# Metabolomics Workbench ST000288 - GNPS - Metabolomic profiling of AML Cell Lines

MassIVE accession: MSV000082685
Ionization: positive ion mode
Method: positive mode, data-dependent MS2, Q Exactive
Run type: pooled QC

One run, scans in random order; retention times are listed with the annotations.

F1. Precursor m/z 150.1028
abundant at m/z 109.076 [C6H9N2+]	133.076 [C8H9N2+]	134.071 [C7H8N3+]	150.102 [C8H12N3+ (precursor)].
less abundant at m/z 65.932	87.004	93.045 [C5H5N2+]	96.009	110.060	110.084	111.044.
Annotation: Composition C8H12N3+; not identified further. RT = 1010 s

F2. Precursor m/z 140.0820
abundant at m/z 98.072 [C4H8N3+]	122.072 [C6H8N3+]	140.082 [C6H10N3O+ (precursor)].
less abundant at m/z 57.045 [C2H5N2+]	58.029 [C2H4NO+]	99.056 [C4H7N2O+].
low abundance at m/z 71.061	99.075.
Annotation: Composition C6H10N3O+; not identified further. RT = 1021 s

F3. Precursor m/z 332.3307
abundant at m/z 91.054 [C7H7+]	240.269 [C16H34N+]	332.331 [C23H42N+ (precursor)].
less abundant at m/z 58.065 [C3H8N+]	119.086 [C9H11+]	139.112	203.128.
low abundance at m/z 66.892	132.125	183.970	241.271.
Annotation: Benzyl-dimethyl-tetradecylammonium, CCCCCCCCCCCCCC[N+](C)(C)Cc1ccccc1 or a close isomer (C23H42N, [M]+). Class: Benzene and substituted derivatives. RT = 973 s.
Possible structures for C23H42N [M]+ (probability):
Benzyl-dimethyl-tetradecylammonium, CCCCCCCCCCCCCC[N+](C)(C)Cc1ccccc1, p=0.94
not listed, p=0.06

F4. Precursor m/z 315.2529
abundant at m/z 121.101 [C9H13+]	139.112 [C9H15O+]	203.128 [C10H19O4+].
less abundant at m/z 69.070 [C5H9+]	81.070 [C6H9+]	97.065 [C6H9O+]	97.101 [C7H13+]	111.117 [C8H15+]	149.096 [C10H13O+]	157.123 [C9H17O2+ (piece *CCCCC(=O)OCCCC)]	185.118 [C10H17O3+].
low abundance at m/z 52.972	57.070 [C4H9+ (piece *CCCC)]	67.055 [C5H7+]	74.875	92.080	93.070 [C7H9+]	95.086 [C7H11+]	102.084	107.085 [C8H11+]	122.105	124.952	140.115	145.898	167.107 [C10H15O2+]	240.304	292.189.
Annotation: [M+H]+, C18H34O4, CCCCOC(=O)CCCCCCCCC(=O)OCCCC, Dibutyl sebacate [level 2]. RT = 966 s

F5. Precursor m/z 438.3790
abundant at m/z 57.070 [C4H9+]	71.086 [C5H11+]	89.060	133.086.
less abundant at m/z 52.060	85.101 [C6H13+]	151.096 [C6H15O4+]	154.954	169.003	200.897	303.946	312.902.
low abundance at m/z 259.263 [C16H35O2+].
Annotation: C23H52NO6+; most likely C23H48O6 as [M+NH4]+. No structure assigned. Class: Organooxygen compounds. RT = 917 s.
Possible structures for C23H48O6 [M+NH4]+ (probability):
2-[2-[2-[2-(2-tridecoxyethoxy)ethoxy]ethoxy]ethoxy]ethanol, CCCCCCCCCCCCCOCCOCCOCCOCCOCCO, p=0.28
not listed, p=0.72

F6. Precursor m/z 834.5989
abundant at m/z 184.074 [C5H15NO4P+].
less abundant at m/z 86.097 [C5H12N+]	146.982.
low abundance at m/z 185.076.
Annotation: [M+H]+ of PC 40:6, C48H84NO8P. RT = 918 s

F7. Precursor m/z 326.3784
abundant at m/z 326.379 [C22H48N+ (precursor)].
less abundant at m/z 57.070 [C4H9+]	71.086 [C5H11+]	145.124	186.223 [C12H28N+]	235.893	277.900	287.723.
Annotation: Composition C22H48N+; not identified further. Class: Organonitrogen compounds. RT = 1013 s

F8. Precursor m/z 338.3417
abundant at m/z 55.055 [C4H7+]	57.070 [C4H9+]	69.070 [C5H9+]	71.086 [C5H11+]	81.070 [C6H9+]	83.086 [C6H11+]	85.101 [C6H13+]	95.086 [C7H11+]	97.101 [C7H13+]	100.076 [C5H10NO+]	109.101 [C8H13+]	111.081 [C7H11O+]	111.117 [C8H15+]	114.092 [C6H12NO+]	121.101 [C9H13+]	135.117 [C10H15+]	149.133 [C11H17+].
less abundant at m/z 67.055 [C5H7+]	97.065 [C6H9O+]	107.086 [C8H11+]	123.117 [C9H15+]	125.096 [C8H13O+]	128.107 [C7H14NO+]	139.112 [C9H15O+]	163.148 [C12H19+]	303.305 [C22H39+]	321.315 [C22H41O+]	338.342 [C22H44NO+ (precursor)].
Annotation: C22H43NO, seen as [M+H]+: FA 22:1 amide. RT = 1008 s

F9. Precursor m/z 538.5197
abundant at m/z 264.269 [C18H34N+].
less abundant at m/z 252.269 [C17H34N+]	265.273	282.279 [C18H36NO+].
Annotation: Lipid: Cer 18:1;O2/16:0 (C34H67NO3, [M+H]+). Double-bond positions are not determined. RT = 934 s

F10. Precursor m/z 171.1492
abundant at m/z 72.045 [C3H6NO+]	89.071 [C3H9N2O+]	148.977	171.149 [C9H19N2O+ (precursor)].
less abundant at m/z 72.021	83.086 [C6H11+]	125.961.
Annotation: C9H19N2O+; most likely C9H18N2O as [M+H]+. No structure assigned. RT = 929 s.
Possible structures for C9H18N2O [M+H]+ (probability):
3-Cyclohexyl-1,1-dimethylurea, CN(C)C(=O)NC1CCCCC1, p=0.27
not listed, p=0.73

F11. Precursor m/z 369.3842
abundant at m/z 324.327 [C21H42NO+]	369.387 [C23H49N2O+ (precursor)].
less abundant at m/z 81.070 [C6H9+]	95.086 [C7H11+]	109.101 [C8H13+]	147.117 [C11H15+]	161.133 [C12H17+]	309.280	310.282	311.292	325.330.
low abundance at m/z 57.070 [C4H9+]	83.086	135.117 [C10H15+]	175.149.
Annotation: C23H49N2O+; most likely C23H48N2O as [M+H]+. No structure assigned. RT = 992 s.
Possible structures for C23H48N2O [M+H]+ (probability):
Stearamidopropyl dimethylamine, CCCCCCCCCCCCCCCCCC(=O)NCCCN(C)C, p=0.43
N-[3-(dimethylamino)propyl]-16-methylheptadecanamide, CC(C)CCCCCCCCCCCCCCC(=O)NCCCN(C)C, p=0.09
not listed, p=0.48

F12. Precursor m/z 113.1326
abundant at m/z 57.070 [C4H9+]	71.086 [C5H11+].
less abundant at m/z 58.066	59.061	67.905	89.002.
Annotation: Composition C8H17+; not identified further. RT = 997 s

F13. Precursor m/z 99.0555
abundant at m/z 57.045 [C2H5N2+]	99.056 [C4H7N2O+ (precursor)].
less abundant at m/z 58.029 [C2H4NO+].
Annotation: C4H7N2O+; most likely C4H6N2O as [M+H]+. No structure assigned. RT = 983 s.
Possible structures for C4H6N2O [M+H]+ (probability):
3,5-dimethyl-1,2,4-oxadiazole, Cc1noc(C)n1, p=0.17
not listed, p=0.83

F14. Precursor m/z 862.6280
abundant at m/z 264.269 [C18H34N+].
less abundant at m/z 184.074 [C9H12O4+•]	252.269 [C17H34N+]	265.273	282.280 [C18H36NO+].
low abundance at m/z 104.107	520.507.
Annotation: C46H88NO13+; most likely C46H87NO13 as [M+H]+. No structure assigned. RT = 1002 s

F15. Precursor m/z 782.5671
abundant at m/z 86.097 [C5H12N+]	146.982 [C2H5NaO4P+]	184.074.
less abundant at m/z 57.070 [C4H9+]	81.070 [C6H9+]	95.086 [C7H11+]	577.517 [C35H70NaO4+]	578.529	599.502 [C37H68NaO4+].
low abundance at m/z 71.086 [C5H11+]	83.086	85.101 [C6H13+]	97.101	109.101 [C8H13+]	123.117	600.505.
Annotation: [M+Na]+ of PC 34:1, C42H82NO8P. RT = 927 s

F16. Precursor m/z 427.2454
abundant at m/z 167.104 [C8H16NaO2+]	189.016 [C8H6NaO4+]	301.142 [C16H22NaO4+]	315.121 [C16H20NaO5+]	427.245 [C24H36NaO5+ (precursor)].
less abundant at m/z 109.101 [C8H13+]	302.144	309.279.
low abundance at m/z 92.085	95.044	124.981	182.870	183.958	188.800	299.964	354.343	394.182	394.234.
Annotation: C24H36NaO5+; most likely C24H36O5 as [M+Na]+. No structure assigned. Class: Benzene and substituted derivatives. RT = 950 s.
Possible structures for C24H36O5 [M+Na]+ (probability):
CCCCC(CC)COC(=O)c1ccccc1C(=O)OCC(CC)CCC(C)=O (in silico), p=0.08
2-O-octanoyl 1-O-octyl benzene-1,2-dicarboxylate, CCCCCCCCOC(=O)c1ccccc1C(=O)OC(=O)CCCCCCC, p=0.05
not listed, p=0.87

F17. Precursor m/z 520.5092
abundant at m/z 264.269 [C18H34N+].
less abundant at m/z 252.269 [C17H34N+]	265.271	280.262	282.279 [C18H36NO+]	502.500 [C34H64NO+].
low abundance at m/z 57.070	67.055 [C5H7+]	69.070	71.086	79.055	81.070	83.086	92.079	93.070	95.086	121.102	167.055	503.500.
Annotation: Head-group and chain ions give ceramide: Cer 18:1;O2/16:0, C34H67NO3, [M+H-H2O]+. Double-bond positions are not determined. RT = 943 s

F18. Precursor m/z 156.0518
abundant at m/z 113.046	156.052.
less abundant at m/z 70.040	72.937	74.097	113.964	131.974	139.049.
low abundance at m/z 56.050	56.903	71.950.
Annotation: C4H6N5O2+; most likely C4H5N5O2 as [M+H]+. No structure assigned. RT = 926 s.
Possible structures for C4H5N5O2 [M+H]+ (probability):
2,4-diamino-5-nitroso-1H-pyrimidin-6-one, Nc1nc(N)c(N=O)c(=O)[nH]1, p=0.30
O=C1NC(=O)N2NC=NC2N1, p=0.10
not listed, p=0.60

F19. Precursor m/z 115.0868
abundant at m/z 56.050 [C3H6N+]	59.061 [C2H7N2+]	73.076 [C3H9N2+]	74.060 [C3H8NO+].
less abundant at m/z 70.066 [C4H8N+]	109.075	115.087 [C5H11N2O+ (precursor)].
low abundance at m/z 67.084.
Annotation: Composition C5H11N2O+; not identified further. RT = 1014 s

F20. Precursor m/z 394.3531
abundant at m/z 57.070 [C4H9+]	89.060	133.086.
less abundant at m/z 71.086 [C5H11+]	73.065 [C4H9O+]	85.101 [C6H13+]	195.124 [C8H19O5+].
low abundance at m/z 67.940	83.086 [C6H11+]	117.962	184.074	224.824.
Annotation: C21H48NO5+; most likely C21H44O5 as [M+NH4]+. No structure assigned. RT = 921 s.
Possible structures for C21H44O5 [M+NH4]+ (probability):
2-[2-[2-(2-tridecoxyethoxy)ethoxy]ethoxy]ethanol, CCCCCCCCCCCCCOCCOCCOCCOCCO, p=0.30
2-[2-[2-[2-(11-methyldodecoxy)ethoxy]ethoxy]ethoxy]ethanol, CC(C)CCCCCCCCCCOCCOCCOCCOCCO, p=0.05
not listed, p=0.65

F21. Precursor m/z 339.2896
abundant at m/z 55.055 [C4H7+]	57.034 [C3H5O+]	57.070 [C4H9+]	67.055 [C5H7+]	69.070 [C5H9+]	81.070 [C6H9+]	83.086 [C6H11+]	92.086	95.086 [C7H11+]	97.102 [C7H13+]	109.101 [C8H13+]	121.102 [C9H13+]	135.117 [C10H15+]	339.291 [C21H39O3+ (precursor)].
less abundant at m/z 71.086 [C5H11+]	72.102	79.054 [C6H7+]	85.065 [C5H9O+]	85.102 [C6H13+]	86.086	93.070 [C7H9+]	102.856	107.086 [C8H11+]	111.081 [C7H11O+]	111.117 [C8H15+]	123.117 [C9H15+]	149.133 [C11H17+]	281.249 [C18H33O2+].
Annotation: Composition C21H39O3+; not identified further. RT = 957 s
